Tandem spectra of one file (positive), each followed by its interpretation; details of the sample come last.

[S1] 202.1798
[62.0604, 19] [C2H8NO+] [85.0647, 3] [C5H9O+] [102.0912, 52] [C5H12NO+] [123.1166, 3] [C9H15+ (loss of C2H9NO2)] [146.1173, 2] [C7H16NO2+ (loss of C4H8)]
[202.1798, 100] [C11H24NO2+ precursor]
Which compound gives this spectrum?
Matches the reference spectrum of 4-Hydroxy-1-(2-hydroxyethyl)-2,2,6,6-tetramethylpiperidine. Formula C11H23NO2, ion [M+H]+, structure CC1(C)CC(O)CC(C)(C)N1CCO. A positional isomer or stereoisomer could give the same spectrum. Elutes at 16 s.

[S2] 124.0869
[82.0652, 100] [C5H8N+ (loss of CH2N2)] [107.0605, 3] [124.0865, 22] [C6H10N3+ precursor]
Which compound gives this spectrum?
Composition C6H10N3+; not identified further. (p = 1.00). Elutes at 18 s.

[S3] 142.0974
[60.0560, 53] [82.0652, 65] [C5H8N+ (loss of CH4N2O)] [83.0492, 100] [C5H7O+ (loss of CH5N3)] [83.0603, 35] [C4H7N2+ (loss of C2H5NO)] [84.0556, 29] [C3H6N3+ (loss of C3H6O)]
[100.0756, 44] [C5H10NO+ (loss of CH2N2)] [113.9637, 6] [124.0867, 12] [C6H10N3+ (loss of H2O)] [124.9374, 48] [125.0707, 12] [C6H9N2O+ (loss of NH3)]
[128.0189, 3] [131.9737, 3] [142.0973, 31] [C6H12N3O+ precursor]
What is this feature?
Composition C6H12N3O+; not identified further. (p = 1.00). Elutes at 21 s.

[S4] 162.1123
[58.0655, 4] [C3H8N+] [59.0733, 3] [60.0812, 11] [C3H10N+] [73.0288, 2] [C3H5O2+ (loss of C4H11NO)] [86.0964, 9] [C5H12N+ (loss of C2H4O3)]
[90.0914, 2] [C4H12NO+ (loss of C3H4O2)] [100.0757, 3] [C5H10NO+ (loss of C2H6O2)] [100.1119, 1] [C6H14N+ (loss of CH2O3)] [103.0388, 3] [C4H7O3+ (loss of C3H9N)] [105.0336, 1]
[118.0861, 27] [C5H12NO2+ (loss of C2H4O)] [120.0804, 1] [130.0860, 3] [C6H12NO2+ (loss of CH4O)] [132.1020, 1] [C6H14NO2+ (loss of CH2O)] [138.9631, 2]
[144.1019, 2] [C7H14NO2+ (loss of H2O)] [156.9746, 25] [162.1124, 100] [C7H16NO3+ precursor]
Which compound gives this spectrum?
Composition C7H16NO3+; not identified further. (p = 1.00). Elutes at 21 s.
Candidates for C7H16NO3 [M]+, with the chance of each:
  (1-carboxy-2-hydroxypropyl)-trimethylazanium, CC(O)C(C(=O)O)[N+](C)(C)C: 0.07
  C[N+](C)(C)CC(=O)OCCO (in silico): 0.05
  not listed: 0.88

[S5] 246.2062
[60.0560, 2] [62.0605, 5] [C2H8NO+] [73.0285, 7] [C3H5O2+] [84.0807, 2] [C5H10N+] [85.0648, 4] [C5H9O+]
[102.0912, 29] [C5H12NO+] [103.0754, 1] [C5H11O2+] [106.0862, 19] [C4H12NO2+] [123.1167, 4] [C9H15+] [129.0908, 2] [C7H13O2+]
[146.1174, 32] [C7H16NO2+] [164.9302, 9] [172.0968, 1] [186.1126, 2] [186.9114, 4]
[196.1080, 1] [214.1186, 2] [246.2061, 100] [C13H28NO3+ precursor]
Annotation?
Ion C13H28NO3+, likely [M+H]+ of C13H27NO3; structure open. (p = 0.95). Elutes at 22 s.
Candidates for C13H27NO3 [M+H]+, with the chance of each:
  CC1(C)CC(O)CC(C)(C)N1CCOCCO (in silico): 0.18
  CC1(C)CC(OCCO)CC(C)(C)N1CCO: 0.05
  CC(C)(O)CON1C(C)(C)CC(O)CC1(C)C: 0.03
  not listed: 0.74

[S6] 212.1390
[93.0698, 14] [C7H9+] [107.0855, 8] [C8H11+] [135.0803, 14] [C9H11O+ (loss of CH7N3O)] [152.1068, 35] [C9H14NO+ (loss of CH4N2O)] [153.0908, 8] [C9H13O2+ (loss of CH5N3)]
[170.1174, 100] [C9H16NO2+ (loss of CH2N2)] [178.0860, 3] [195.1125, 7] [C10H15N2O2+ (loss of NH3)] [212.1391, 42] [C10H18N3O2+ precursor]
Best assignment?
Composition C10H18N3O2+; not identified further. (p = 0.97). Elutes at 23 s.

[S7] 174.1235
[57.0451, 4] [C2H5N2+] [58.0655, 2] [C3H8N+] [59.0735, 1] [60.0560, 39] [60.0812, 4] [C3H10N+]
[69.0701, 2] [C5H9+] [71.0494, 3] [C4H7O+] [71.0606, 8] [C3H7N2+] [86.0601, 4] [C4H8NO+ (loss of C3H8N2O)] [87.0440, 14] [C4H7O2+ (loss of C3H9N3)]
[88.0871, 3] [C3H10N3+ (loss of C4H6O2)] [100.0757, 2] [C5H10NO+ (loss of C2H6N2O)] [104.0704, 7] [C4H10NO2+ (loss of C3H6N2)] [114.0913, 4] [C6H12NO+ (loss of CH4N2O)] [115.0752, 8] [C6H11O2+ (loss of CH5N3)]
[138.1024, 7] [C7H12N3+ (loss of 2 H2O)] [156.1130, 20] [C7H14N3O+ (loss of H2O)] [174.1237, 100] [C7H16N3O2+ precursor]
What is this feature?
Ion C7H16N3O2+, likely [M+H]+ of C7H15N3O2; structure open. (p = 0.78). Elutes at 24 s.

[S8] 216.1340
[57.0702, 4] [C4H9+] [60.0560, 68] [76.0759, 58] [C3H10NO+] [84.0807, 4] [85.0649, 7] [C5H9O+]
[95.0490, 4] [110.0713, 5] [C5H8N3+] [116.1069, 100] [C6H14NO+] [123.1167, 6] [138.0912, 7] [C8H12NO+ (loss of CH6N2O2)]
[138.1024, 4] [139.0751, 9] [C8H11O2+ (loss of CH7N3O)] [140.0816, 11] [C6H10N3O+ (loss of C3H8O2)] [142.0858, 4] [156.1019, 17] [C8H14NO2+ (loss of CH4N2O)]
[180.1131, 30] [C9H14N3O+ (loss of 2 H2O)] [198.1235, 37] [C9H16N3O2+ (loss of H2O)] [216.1344, 89] [C9H18N3O3+ precursor]
Annotation?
Composition C9H18N3O3+; not identified further. (p = 0.95). Elutes at 25 s.

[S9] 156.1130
[56.0499, 91] [C3H6N+] [58.0655, 18] [C3H8N+ (loss of C4H6N2O)] [60.0560, 30] [69.0701, 4] [C5H9+ (loss of C2H5N3O)] [80.0496, 4] [C5H6N+ (loss of C2H8N2O)]
[82.0652, 5] [C5H8N+ (loss of C2H6N2O)] [84.0555, 7] [C3H6N3+ (loss of C4H8O)] [94.0651, 8] [C6H8N+ (loss of CH6N2O)] [96.0807, 44] [C6H10N+ (loss of CH4N2O)] [97.0647, 67] [C6H9O+ (loss of CH5N3)]
[97.0753, 13] [C5H9N2+ (loss of C2H5NO)] [98.0712, 94] [C4H8N3+ (loss of C3H6O)] [110.0712, 8] [C5H8N3+ (loss of C2H6O)] [114.0913, 49] [C6H12NO+ (loss of CH2N2)] [138.0912, 4]
[138.1023, 27] [C7H12N3+ (loss of H2O)] [139.0865, 13] [C7H11N2O+ (loss of NH3)] [156.1133, 100] [C7H14N3O+ precursor]
Which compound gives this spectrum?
Composition C7H14N3O+; not identified further. (p = 0.99). Elutes at 26 s.

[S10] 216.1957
[60.0560, 33] [71.0494, 2] [76.0759, 30] [C3H10NO+] [84.0809, 2] [C5H10N+] [85.0647, 4] [C5H9O+]
[95.0491, 2] [C6H7O+] [97.0649, 2] [102.0911, 3] [C5H12NO+] [110.0712, 2] [116.1069, 52] [C6H14NO+]
[123.1168, 3] [C9H15+ (loss of C3H11NO2)] [138.0912, 3] [139.0755, 4] [140.0812, 3] [156.1021, 5]
[180.1129, 10] [198.1236, 18] [216.1957, 100] [C12H26NO2+ precursor]
Which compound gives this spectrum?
Ion C12H26NO2+, likely [M+H]+ of C12H25NO2; structure open. (p = 0.97). Elutes at 27 s.
Candidates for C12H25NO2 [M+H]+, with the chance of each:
  1-(2-methoxyethyl)-2,2,6,6-tetramethylpiperidin-4-ol, COCCN1C(C)(C)CC(O)CC1(C)C: 0.16
  1-(2-hydroxypropyl)-2,2,6,6-tetramethylpiperidin-4-ol, CC(O)CN1C(C)(C)CC(O)CC1(C)C: 0.08
  1-(3-hydroxypropyl)-2,2,6,6-tetramethylpiperidin-4-ol, CC1(C)CC(O)CC(C)(C)N1CCCO (in silico): 0.03
  not listed: 0.73

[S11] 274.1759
[60.0560, 26] [86.0714, 10] [C3H8N3+] [95.0855, 42] [C7H11+] [97.1012, 23] [C7H13+] [103.0389, 5] [C4H7O3+]
[115.0753, 4] [C6H11O2+] [122.0963, 8] [C8H12N+] [123.0806, 10] [C8H11O+] [140.1068, 82] [C8H14NO+] [157.0857, 5] [C8H13O3+]
[158.1174, 6] [C8H16NO2+] [165.1022, 9] [C9H13N2O+] [197.1173, 11] [C11H17O3+ (loss of CH7N3O)] [214.1432, 18] [C11H20NO3+ (loss of CH4N2O)] [215.1271, 7] [C11H19O4+ (loss of CH5N3)]
[232.1542, 43] [C11H22NO4+ (loss of CH2N2)] [242.1500, 22] [C11H20N3O3+ (loss of CH4O)] [274.1758, 100] [C12H24N3O4+ precursor]
Identity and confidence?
Ion C12H24N3O4+, likely [M+H]+ of C12H23N3O4; structure open. (p = 0.79). Elutes at 27 s.

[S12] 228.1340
[60.0560, 100] [123.0804, 3] [125.0595, 5] [C7H9O2+] [151.0754, 14] [C9H11O2+ (loss of CH7N3O)] [168.1021, 3]
[169.0856, 7] [C9H13O3+ (loss of CH5N3)] [196.1079, 3] [210.1239, 9] [C10H16N3O2+ (loss of H2O)] [228.1343, 53] [C10H18N3O3+ precursor]
What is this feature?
Best ion formula, uncertain: C10H18N3O3+. (p = 0.83). Elutes at 28 s.

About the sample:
Source given for the study: environmental samples
MS platform: Q Exactive
Study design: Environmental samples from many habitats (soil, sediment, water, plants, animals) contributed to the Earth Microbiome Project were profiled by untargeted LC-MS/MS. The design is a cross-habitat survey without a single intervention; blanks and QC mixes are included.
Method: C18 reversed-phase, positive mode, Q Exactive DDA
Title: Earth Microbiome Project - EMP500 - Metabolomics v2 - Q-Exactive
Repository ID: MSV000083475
